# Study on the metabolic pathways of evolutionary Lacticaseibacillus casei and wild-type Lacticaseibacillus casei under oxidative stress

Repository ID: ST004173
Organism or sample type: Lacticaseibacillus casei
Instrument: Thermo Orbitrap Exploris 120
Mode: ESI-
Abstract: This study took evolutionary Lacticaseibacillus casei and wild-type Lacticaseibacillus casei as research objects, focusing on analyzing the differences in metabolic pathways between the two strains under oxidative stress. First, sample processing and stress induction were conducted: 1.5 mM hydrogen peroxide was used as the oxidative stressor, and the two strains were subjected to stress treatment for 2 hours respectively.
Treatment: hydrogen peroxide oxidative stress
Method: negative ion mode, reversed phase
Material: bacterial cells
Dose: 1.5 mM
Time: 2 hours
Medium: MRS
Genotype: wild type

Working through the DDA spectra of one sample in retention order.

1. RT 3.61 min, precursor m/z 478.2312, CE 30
130.0874: 12 "C6H12NO2-"; 146.0614: 5 "C9H8NO-"; 187.1087: 11 "C8H15N2O3-"; 203.0822: 4 "C11H11N2O2-"; 220.1093: 35 "C11H14N3O2-"; 244.1313: 6
330.1819: 13 "C18H24N3O3-"; 448.2202: 100 "C21H30N5O6- (CH2O lost)"; 460.2217: 6 "C22H30N5O6- (H2O lost)"; 478.2305: 25 "C22H32N5O7- precursor"
C22H32N5O7-; most likely C22H33N5O7 as [M-H]-. No structure assigned. Confidence 1.00.

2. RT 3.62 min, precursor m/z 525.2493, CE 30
127.0512: 2; 130.0873: 3; 227.1402: 30 "C11H19N2O3-"; 261.1244: 4; 489.2719: 100 "C25H37N4O6- (HCl lost)"; 490.2746: 5
C25H38ClN4O6-; most likely C25H38N4O6 as [M+Cl]-. No structure assigned. Confidence 0.98.
Candidates for C25H38N4O6 [M+Cl]-, with the chance of each: tyrosyl-l-valyl-l-prolyl-l-leucine, CC(C)CC(NC(=O)C1CCCN1C(=O)C(NC(=O)C(N)Cc1ccc(O)cc1)C(C)C)C(=O)O 10% | CCC(C)C(NC(=O)C1CCCN1C(=O)C(NC(=O)C(N)Cc1ccc(O)cc1)C(C)C)C(=O)O (in silico) 5% | not listed 85%

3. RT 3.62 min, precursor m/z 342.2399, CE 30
115.0876: 3; 116.0717: 23 "C5H10NO2-"; 130.0874: 100 "C6H12NO2-"; 185.1660: 7 "C10H21N2O-"; 199.1827: 4; 211.1453: 22 "C11H19N2O2-"
225.1607: 6 "C12H21N2O2-"; 298.2500: 50 "C16H32N3O2- (CO2 lost)"; 342.2397: 91 "C17H32N3O4- precursor"
The ion is C17H32N3O4-. Confidence 1.00.

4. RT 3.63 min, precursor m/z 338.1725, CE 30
114.0561: 21 "C5H8NO2-"; 130.0874: 100 "C6H12NO2-"; 163.0878: 11 "C9H11N2O-"; 181.0983: 13 "C9H13N2O2-"; 197.1296: 19 "C10H17N2O2-"; 214.0875: 8 "C13H12NO2-"
223.1089: 16 "C11H15N2O3-"; 227.1402: 8 "C11H19N2O3-"; 294.1824: 10 "C15H24N3O3- (CO2 lost)"; 338.1723: 39 "C16H24N3O5- precursor"
C16H24N3O5-; most likely C16H25N3O5 as [M-H]-. No structure assigned. Confidence 1.00.

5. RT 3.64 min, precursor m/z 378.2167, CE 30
116.0716: 3; 130.0874: 31 "C6H12NO2-"; 164.0717: 18 "C9H10NO2-"; 186.1247: 17 "C8H16N3O2-"; 211.1459: 4 "C11H19N2O2-"; 226.9592: 2
290.1883: 4; 298.2509: 7 "C16H32N3O2- (CHClO2 lost)"; 334.1775: 14; 342.2397: 100 "C17H32N3O4- (HCl lost)"
C17H33ClN3O4-; most likely C17H33N3O4 as [M+Cl]-. No structure assigned. Confidence 0.97.

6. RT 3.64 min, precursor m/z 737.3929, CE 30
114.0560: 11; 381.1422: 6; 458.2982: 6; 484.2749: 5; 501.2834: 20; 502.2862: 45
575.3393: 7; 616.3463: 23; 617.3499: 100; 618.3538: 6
No confident match or formula.

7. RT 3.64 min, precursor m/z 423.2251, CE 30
116.0718: 7 "C5H10NO2-"; 127.0513: 4; 164.0712: 5 "C9H10NO2-"; 169.1346: 5 "C9H17N2O-"; 209.0931: 14 "C10H13N2O3-"; 213.1245: 100 "C10H17N2O3-"
303.1355: 26 "C16H19N2O4-"; 306.1463: 4 "C15H20N3O4-"; 379.2358: 4; 423.2252: 79 "C20H31N4O6- precursor"
C20H31N4O6-; most likely C20H32N4O6 as [M-H]-. No structure assigned. Likely class: Polypeptides. Confidence 0.99.
Candidates for C20H32N4O6 [M-H]-, with the chance of each: CC(C)C(NC(=O)C1CCCN1C(=O)C(NC(=O)C1CCC(=O)N1)C(C)C)C(=O)O (in silico) 15% | CCCC(NC(=O)C1CCC(=O)N1)C(=O)N1CCCC1C(=O)NC(C(=O)O)C(C)C (in silico) 3% | not listed 82%

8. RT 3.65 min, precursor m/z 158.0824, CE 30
114.0924: 20 "C6H12NO- (CO2 lost)"; 130.0874: 4 "C6H12NO2- (CO lost)"; 158.0822: 100 "C7H12NO3- precursor"
C7H12NO3-; most likely C7H13NO3 as [M-H]-. No structure assigned. Confidence 0.99.
Candidates for C7H13NO3 [M-H]-, with the chance of each: 2-formamido-4-methylpentanoic acid, CC(C)CC(NC=O)C(=O)O 19% | 2-formamido-3-methylpentanoic acid, CCC(C)C(NC=O)C(=O)O 10% | 3-amino-5-methyl-2-oxohexanoic acid, CC(C)CC(N)C(=O)C(=O)O 9% | 2-[formyl(methyl)amino]pentanoic acid, CCCC(C(=O)O)N(C)C=O 5% | not listed 57%

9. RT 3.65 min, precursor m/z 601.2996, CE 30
110.0247: 13 "C5H4NO2-"; 128.0356: 9 "C5H6NO3-"; 164.0717: 10 "C9H10NO2-"; 169.0614: 5 "C7H9N2O3-"; 169.0985: 7 "C8H13N2O2-"; 217.1353: 5 "C13H17N2O-"
261.1244: 33 "C14H17N2O3-"; 387.2032: 13; 431.1930: 16 "C21H27N4O6-"; 601.2993: 100 "C29H41N6O8- precursor"
The ion is C29H41N6O8-. Confidence 0.96.

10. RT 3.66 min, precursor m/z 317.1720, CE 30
130.0872: 9 "C6H12NO2-"; 131.0896: 7; 142.9494: 6; 158.0824: 100 "C7H12NO3-"; 158.8468: 10; 187.1089: 12 "C8H15N2O3-"
188.1131: 9; 317.1703: 22 "C14H25N2O6- precursor"
The ion is C14H25N2O6-. Confidence 0.91.

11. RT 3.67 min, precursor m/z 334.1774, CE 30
130.0874: 12 "C6H12NO2-"; 147.0452: 15 "C9H7O2-"; 164.0717: 80 "C9H10NO2-"; 168.1139: 9 "C8H14N3O-"; 169.0982: 21 "C8H13N2O2-"; 186.1248: 100 "C8H16N3O2-"
198.1246: 8 "C9H16N3O2-"; 233.1655: 14 "C14H21N2O-"; 290.1874: 22 "C16H24N3O2- (CO2 lost)"; 334.1774: 65 "C17H24N3O4- precursor"
The ion is C17H24N3O4-. Confidence 1.00.

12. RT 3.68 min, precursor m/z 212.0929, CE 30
82.0298: 18 "C4H4NO-"; 98.0247: 74 "C4H4NO2-"; 111.0320: 10 "C5H5NO2-•"; 112.0768: 5 "C6H10NO-"; 140.0718: 52 "C7H10NO2- (C3H4O2 lost)"; 168.1030: 100 "C9H14NO2- (CO2 lost)"
212.0928: 32 "C10H14NO4- precursor"
C10H14NO4-; most likely C10H15NO4 as [M-H]-. No structure assigned. Likely class: Carboxylic acids and derivatives. Confidence 0.95.

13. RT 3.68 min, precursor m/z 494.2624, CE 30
54.9188: 5; 116.0717: 30 "C5H10NO2-"; 167.0463: 10 "C7H7N2O3-"; 184.0728: 23 "C7H10N3O3-"; 281.1260: 3 "C12H17N4O4-"; 282.2189: 12 "C15H28N3O2-"
326.2086: 30 "C16H28N3O4-"; 333.1932: 9 "C17H25N4O3-"; 377.1827: 12 "C18H25N4O5-"; 494.2619: 100 "C23H36N5O7- precursor"
C23H36N5O7-; most likely C23H37N5O7 as [M-H]-. No structure assigned. Confidence 0.99.

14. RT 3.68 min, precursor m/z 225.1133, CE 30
59.0138: 100 "C2H3O2-"; 89.0245: 3; 147.0815: 4 "C10H11O- (C2H6O3 lost)"; 165.0928: 2; 225.1130: 18 "C12H17O4- precursor"
C12H17O4-; most likely C12H18O4 as [M-H]-. No structure assigned. Confidence 0.99.
Candidates for C12H18O4 [M-H]-, with the chance of each: 12-hydroxyjasmonic acid, O=C(O)CC1CCC(=O)C1CC=CCCO 42% | 4'-hydroxyjasmonic acid, CC(O)C=CCC1C(=O)CCC1CC(=O)O 6% | not listed 52%

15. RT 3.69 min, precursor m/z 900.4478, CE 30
220.1091: 54 "C11H14N3O2-"; 227.1402: 86 "C11H19N2O3-"; 324.1565: 100 "C15H22N3O5-"; 403.1618: 22; 421.1715: 19; 438.2370: 33
631.3102: 61; 649.3203: 99 "C30H45N6O10-"; 870.4360: 39 "C41H60N9O12- (CH2O lost)"; 900.4467: 83 "C42H62N9O13- precursor"
C42H62N9O13-; most likely C42H63N9O13 as [M-H]-. No structure assigned. Confidence 0.92.

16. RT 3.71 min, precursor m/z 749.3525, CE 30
128.0353: 48 "C5H6NO3-"; 164.0717: 4 "C9H10NO2-"; 214.0875: 6 "C13H12NO2-"; 225.0882: 13 "C10H13N2O4-"; 261.1245: 44 "C14H17N2O3-"; 358.1773: 4 "C19H24N3O4-"
372.1562: 8 "C19H22N3O5-"; 705.3615: 5 "C37H49N6O8- (CO2 lost)"; 731.3412: 4 "C38H47N6O9- (H2O lost)"; 749.3512: 100 "C38H49N6O10- precursor"
C38H49N6O10-; most likely C38H50N6O10 as [M-H]-. No structure assigned. Likely class: Carboxylic acids and derivatives. Confidence 0.98.
Candidates for C38H50N6O10 [M-H]-, with the chance of each: CC(C)C(NC(=O)C1CCCN1C(=O)C(N)Cc1ccc(O)cc1)C(=O)NC(CCC(=O)O)C(=O)N1CCCC1C(=O)NC(Cc1ccccc1)C(=O)O 47% | CC(C)C(NC(=O)C(N)Cc1ccc(O)cc1)C(=O)N1CCCC1C(=O)NC(CCC(=O)O)C(=O)N1CCCC1C(=O)NC(Cc1ccccc1)C(=O)O 10% | not listed 43%

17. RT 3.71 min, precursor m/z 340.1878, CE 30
116.0717: 100 "C5H10NO2-"; 127.0513: 4 "C5H7N2O2-"; 179.1192: 4; 180.1032: 5 "C10H14NO2-"; 183.1140: 6 "C9H15N2O2-"; 195.1502: 3
223.1088: 63 "C11H15N2O3-"; 239.1272: 3; 296.1981: 36 "C15H26N3O3- (CO2 lost)"; 340.1876: 67 "C16H26N3O5- precursor"
The ion is C16H26N3O5-. Confidence 0.99.

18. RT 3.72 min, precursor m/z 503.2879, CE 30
55.9215: 5; 130.0873: 7 "C6H12NO2-"; 167.0826: 4 "C8H11N2O2-"; 169.0982: 5 "C8H13N2O2-"; 183.1503: 14 "C10H19N2O-"; 227.1401: 84 "C11H19N2O3-"
275.1401: 17 "C15H19N2O3-"; 292.1668: 3; 459.2976: 4 "C25H39N4O4- (CO2 lost)"; 503.2874: 100 "C26H39N4O6- precursor"
The ion is C26H39N4O6-. Confidence 1.00.

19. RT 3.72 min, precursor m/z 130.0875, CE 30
85.0659: 100 "C5H9O- (CH3NO lost)"; 113.0609: 3; 130.0874: 9 "C6H12NO2- precursor"
The ion is C6H12NO2-. Confidence 1.00.

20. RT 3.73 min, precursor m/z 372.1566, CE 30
112.0404: 15 "C5H6NO2-"; 127.0514: 25 "C5H7N2O2-"; 147.0456: 12 "C9H7O2-"; 163.0878: 30 "C9H11N2O-"; 164.0718: 100 "C9H10NO2-"; 181.0983: 43 "C9H13N2O2-"
224.1039: 14 "C10H14N3O3-"; 231.1137: 38 "C13H15N2O2-"; 328.1657: 16; 372.1561: 46 "C19H22N3O5- precursor"
C19H22N3O5-; most likely C19H23N3O5 as [M-H]-. No structure assigned. Confidence 1.00.
Candidates for C19H23N3O5 [M-H]-, with the chance of each: O=C1CCC(C(=O)N2CCCC2C(=O)NC(Cc2ccccc2)C(=O)O)N1 (in silico) 21% | not listed 79%

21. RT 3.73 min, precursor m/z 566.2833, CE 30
128.0354: 39 "C5H6NO3-"; 130.0874: 22 "C6H12NO2-"; 195.0776: 10 "C9H11N2O3-"; 238.0836: 13 "C10H12N3O4-"; 239.0674: 32 "C10H11N2O5-"; 326.2086: 84 "C16H28N3O4-"
417.1779: 26 "C20H25N4O6-"; 435.1885: 36 "C20H27N4O7-"; 548.2728: 19 "C26H38N5O8- (H2O lost)"; 566.2845: 100 "C26H40N5O9- precursor"
C26H40N5O9-; most likely C26H41N5O9 as [M-H]-. No structure assigned. Confidence 1.00.

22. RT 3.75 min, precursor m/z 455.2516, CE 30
74.0247: 10 "C2H4NO2-"; 127.0514: 61 "C5H7N2O2-"; 187.1086: 9 "C8H15N2O3-"; 226.1195: 7 "C10H16N3O3-"; 240.1354: 13 "C11H18N3O3-"; 292.2024: 8 "C16H26N3O2-"
367.2344: 20 "C18H31N4O4- (C3H4O3 lost)"; 411.2246: 100 "C19H31N4O6- (C2H4O lost)"; 425.2410: 7 "C20H33N4O6- (CH2O lost)"; 455.2531: 11 "C21H35N4O7- precursor"
C21H35N4O7-; most likely C21H36N4O7 as [M-H]-. No structure assigned. Likely class: Polypeptides. Confidence 0.99.

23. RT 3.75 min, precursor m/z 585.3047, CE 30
65.0349: 4; 164.0718: 5 "C9H10NO2-"; 170.0935: 12 "C7H12N3O2-"; 261.1246: 18 "C14H17N2O3-"; 266.1496: 4 "C11H18N6O2-•"; 274.1569: 7 "C15H20N3O2-"
283.1753: 5; 484.2928: 5 "C26H38N5O4-"; 541.3152: 5 "C28H41N6O5- (CO2 lost)"; 585.3044: 100 "C29H41N6O7- precursor"
C29H41N6O7-; most likely C29H42N6O7 as [M-H]-. No structure assigned. Confidence 0.99.
Candidates for C29H42N6O7 [M-H]-, with the chance of each: CC(C)CC(NC(=O)C1CCCN1C(=O)CN)C(=O)NCC(=O)N1CCCC1C(=O)NC(Cc1ccccc1)C(=O)O (in silico) 7% | CCC(C)C(NC(=O)C1CCCN1C(=O)CN)C(=O)NCC(=O)N1CCCC1C(=O)NC(Cc1ccccc1)C(=O)O (in silico) 5% | not listed 88%

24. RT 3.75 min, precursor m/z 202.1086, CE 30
73.0295: 1; 114.0925: 4 "C6H12NO- (C3H4O3 lost)"; 130.0874: 19 "C6H12NO2- (C3H4O2 lost)"; 140.1083: 3 "C8H14NO- (CH2O3 lost)"; 156.1031: 1; 158.1187: 25 "C8H16NO2- (CO2 lost)"
164.8365: 4; 166.8338: 1; 184.0976: 1; 202.1085: 100 "C9H16NO4- precursor"
C9H16NO4-; most likely C9H17NO4 as [M-H]-. No structure assigned. Likely class: Carboxylic acids and derivatives. Confidence 0.99.
Candidates for C9H17NO4 [M-H]-, with the chance of each: N-Lactoyl-leucine (N-Lac-Leu), CC(C)CC(NC(=O)C(C)O)C(=O)O 24% | N-Lactoyl-isoleucine (N-Lac-Ile), CCC(C)C(NC(=O)C(C)O)C(=O)O (in silico) 4% | not listed 72%

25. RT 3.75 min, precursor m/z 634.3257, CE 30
114.0560: 100 "C5H8NO2-"; 136.0405: 9 "C7H6NO2-"; 224.1404: 29 "C11H18N3O2-"; 259.1453: 9 "C15H19N2O2-"; 276.1719: 40 "C15H22N3O2-"; 330.1816: 11 "C18H24N3O3-"
413.2193: 38 "C22H29N4O4-"; 519.2614: 51 "C29H35N4O5-"; 528.2828: 8 "C27H38N5O6-"; 634.3245: 17 "C34H44N5O7- precursor"
C34H44N5O7-; most likely C34H45N5O7 as [M-H]-. No structure assigned. Confidence 0.99.

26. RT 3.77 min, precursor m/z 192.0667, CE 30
44.0142: 4 "CH2NO-"; 91.0553: 100 "C7H7-"; 103.0554: 3; 112.0120: 3; 147.0452: 45 "C9H7O2- (CH3NO lost)"; 148.0768: 14 "C9H10NO- (CO2 lost)"
164.0716: 2; 192.0667: 97 "C10H10NO3- precursor"
The ion is C10H10NO3-. Confidence 1.00.

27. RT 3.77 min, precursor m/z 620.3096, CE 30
114.0560: 100 "C5H8NO2-"; 155.0826: 25 "C7H11N2O2-"; 261.1244: 12 "C14H17N2O3-"; 269.1617: 8 "C12H21N4O3-"; 278.1509: 74 "C14H20N3O3-"; 314.1874: 20 "C18H24N3O2-"
461.2555: 9; 470.2774: 21 "C25H36N5O4-"; 505.2456: 25 "C28H33N4O5-"; 620.3089: 26 "C33H42N5O7- precursor"
C33H42N5O7-; most likely C33H43N5O7 as [M-H]-. No structure assigned. Confidence 0.97.
Candidates for C33H43N5O7 [M-H]-, with the chance of each: CC(C)C(N)C(=O)NC(Cc1ccc(O)cc1)C(=O)N1CCCC1C(=O)NC(Cc1ccccc1)C(=O)N1CCCC1C(=O)O (in silico) 17% | CC(C)C(NC(=O)C(N)Cc1ccc(O)cc1)C(=O)N1CCCC1C(=O)NC(Cc1ccccc1)C(=O)N1CCCC1C(=O)O 6% | not listed 77%

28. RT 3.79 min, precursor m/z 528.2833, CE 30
130.0874: 10 "C6H12NO2-"; 170.0937: 13 "C7H12N3O2-"; 183.1503: 5 "C10H19N2O-"; 200.1081: 4; 227.1401: 100 "C11H19N2O3-"; 300.1355: 26 "C16H18N3O3-"
313.1923: 14 "C19H25N2O2-"; 357.1819: 8 "C20H25N2O4-"; 471.2615: 6 "C25H35N4O5- (C2H3NO lost)"; 528.2830: 81 "C27H38N5O6- precursor"
The ion is C27H38N5O6-. Likely class: Polypeptides. Confidence 1.00.

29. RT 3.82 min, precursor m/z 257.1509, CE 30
116.0717: 54 "C5H10NO2-"; 126.0196: 15 "C5H4NO3-"; 130.0874: 18 "C6H12NO2-"; 140.0717: 21 "C7H10NO2-"; 169.0984: 16 "C8H13N2O2- (C4H8O2 lost)"; 169.1345: 11 "C9H17N2O- (C3H4O3 lost)"
185.1660: 100 "C10H21N2O- (C2O3 lost)"; 213.1609: 17 "C11H21N2O2- (CO2 lost)"; 221.8430: 14; 257.1501: 89 "C12H21N2O4- precursor"
The ion is C12H21N2O4-. Confidence 1.00.

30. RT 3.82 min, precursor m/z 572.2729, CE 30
114.0561: 2; 127.0514: 6 "C5H7N2O2-"; 128.0357: 3; 186.0562: 2; 213.1246: 10 "C10H17N2O3-"; 257.0931: 8 "C14H13N2O3-"
270.1472: 5; 356.1967: 2; 528.2463: 100 "C26H34N5O7- (C2H4O lost)"; 529.2479: 5
C28H38N5O8-; most likely C28H39N5O8 as [M-H]-. No structure assigned. Confidence 0.99.
Candidates for C28H39N5O8 [M-H]-, with the chance of each: CC(C)C(NC(=O)C1CCCN1C(=O)C(NC(=O)C(Cc1ccccc1)NC(=O)C1CCC(=O)N1)C(C)O)C(=O)O (in silico) 22% | not listed 78%

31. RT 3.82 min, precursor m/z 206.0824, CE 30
58.0298: 26 "C2H4NO-"; 70.0298: 16 "C3H4NO-"; 91.0553: 24 "C7H7- from *Cc1ccccc1"; 125.8732: 7; 147.0452: 23 "C9H7O2- from *C(Cc1ccccc1)C(=O)O"; 161.0457: 2
162.0924: 2; 164.0717: 100 "C9H10NO2- (C2H2O lost)"; 206.0823: 37 "C11H12NO3- precursor"
Neutral formula C11H13NO3 ([M-H]-); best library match N-acetylphenylalanine, SMILES C(c1ccccc1)C(NC(C)=O)C(=O)O. No standard was run, so an isomer is possible.

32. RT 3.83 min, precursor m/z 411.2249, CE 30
114.0562: 6 "C5H8NO2-"; 116.0719: 7 "C5H10NO2-"; 127.0512: 28 "C5H7N2O2-"; 130.0876: 6 "C6H12NO2-"; 157.0982: 5 "C7H13N2O2-"; 187.1091: 6 "C8H15N2O3-"
213.1246: 28 "C10H17N2O3-"; 339.2411: 7 "C17H31N4O3- (C2O3 lost)"; 367.2349: 13 "C18H31N4O4- (CO2 lost)"; 411.2249: 100 "C19H31N4O6- precursor"
C19H31N4O6-; most likely C19H32N4O6 as [M-H]-. No structure assigned. Confidence 0.97.

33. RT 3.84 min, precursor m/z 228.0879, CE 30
82.0300: 9 "C4H4NO-"; 82.0661: 13 "C5H8N-"; 84.0819: 5 "C5H10N-"; 98.0248: 7 "C4H4NO2-"; 99.0088: 17 "C4H3O3-"; 130.0875: 13 "C6H12NO2- (C4H2O3 lost)"
137.8993: 4; 140.1082: 100 "C8H14NO- (C2O4 lost)"; 166.0876: 20 "C9H12NO2- (CH2O3 lost)"; 184.0980: 16 "C9H14NO3- (CO2 lost)"
C10H14NO5-; most likely C10H15NO5 as [M-H]-. No structure assigned. Likely class: Carboxylic acids and derivatives. Confidence 1.00.
Candidates for C10H15NO5 [M-H]-, with the chance of each: 2-[[(Z)-3-carboxyprop-2-enoyl]amino]-4-methylpentanoic acid, CC(C)CC(NC(=O)C=CC(=O)O)C(=O)O 20% | CC(C)CC1NC(=O)C(CC(=O)O)OC1=O (in silico) 8% | not listed 72%

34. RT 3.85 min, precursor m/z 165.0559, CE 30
72.9931: 16 "C2HO3- (C7H8 lost)"; 103.0554: 6 "C8H7- (CH2O3 lost)"; 119.0503: 17 "C8H7O- (CH2O2 lost)"; 121.0296: 2; 147.0452: 100 "C9H7O2- (H2O lost)"; 165.0557: 57 "C9H9O3- precursor"
Putatively 3-phenyllactic acid (C9H10O3, [M-H]-): O=C(O)C(O)Cc1ccccc1 Alternative with the same formula: Tropic acid (O=C(O)C(CO)c1ccccc1).

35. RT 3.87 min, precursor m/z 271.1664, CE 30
88.0405: 5 "C3H6NO2-"; 116.0717: 100 "C5H10NO2-"; 130.0873: 16 "C6H12NO2-"; 145.0982: 9 "C6H13N2O2-"; 154.0874: 19 "C8H12NO2-"; 182.0822: 4 "C9H12NO3- (C4H11NO lost)"
185.1660: 92 "C10H21N2O- (C3H2O3 lost)"; 227.1768: 23 "C12H23N2O2- (CO2 lost)"; 229.1559: 10 "C11H21N2O3- (C2H2O lost)"; 271.1663: 85 "C13H23N2O4- precursor"
The ion is C13H23N2O4-. Likely class: Carboxylic acids and derivatives. Confidence 1.00.

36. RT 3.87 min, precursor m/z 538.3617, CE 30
116.0716: 6 "C5H10NO2-"; 129.1034: 8 "C6H13N2O-"; 169.1351: 4 "C9H17N2O-"; 209.1303: 4 "C11H17N2O2-"; 213.1245: 55 "C10H17N2O3-"; 227.1399: 4 "C11H19N2O3-"
326.2102: 4; 494.3711: 4 "C26H48N5O4- (CO2 lost)"; 508.2799: 9; 538.3622: 100 "C27H48N5O6- precursor"
C27H48N5O6-; most likely C27H49N5O6 as [M-H]-. No structure assigned. Likely class: Polypeptides. Confidence 0.99.

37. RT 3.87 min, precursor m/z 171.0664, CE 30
127.0765: 100 "C7H11O2- (CO2 lost)"; 171.0665: 23 "C8H11O4- precursor"
C8H11O4-; most likely C8H12O4 as [M-H]-. No structure assigned. Confidence 0.99.

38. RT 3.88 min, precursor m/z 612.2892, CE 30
128.0353: 100 "C5H6NO3-"; 223.1090: 5 "C11H15N2O3-"; 239.0674: 7 "C10H11N2O5-"; 241.1195: 29 "C11H17N2O4-"; 308.1615: 2; 352.1512: 9 "C16H22N3O6-"
370.1613: 8 "C16H24N3O7-"; 612.2884: 30 "C27H42N5O11- precursor"
C27H42N5O11-; most likely C27H43N5O11 as [M-H]-. No structure assigned. Confidence 0.90.
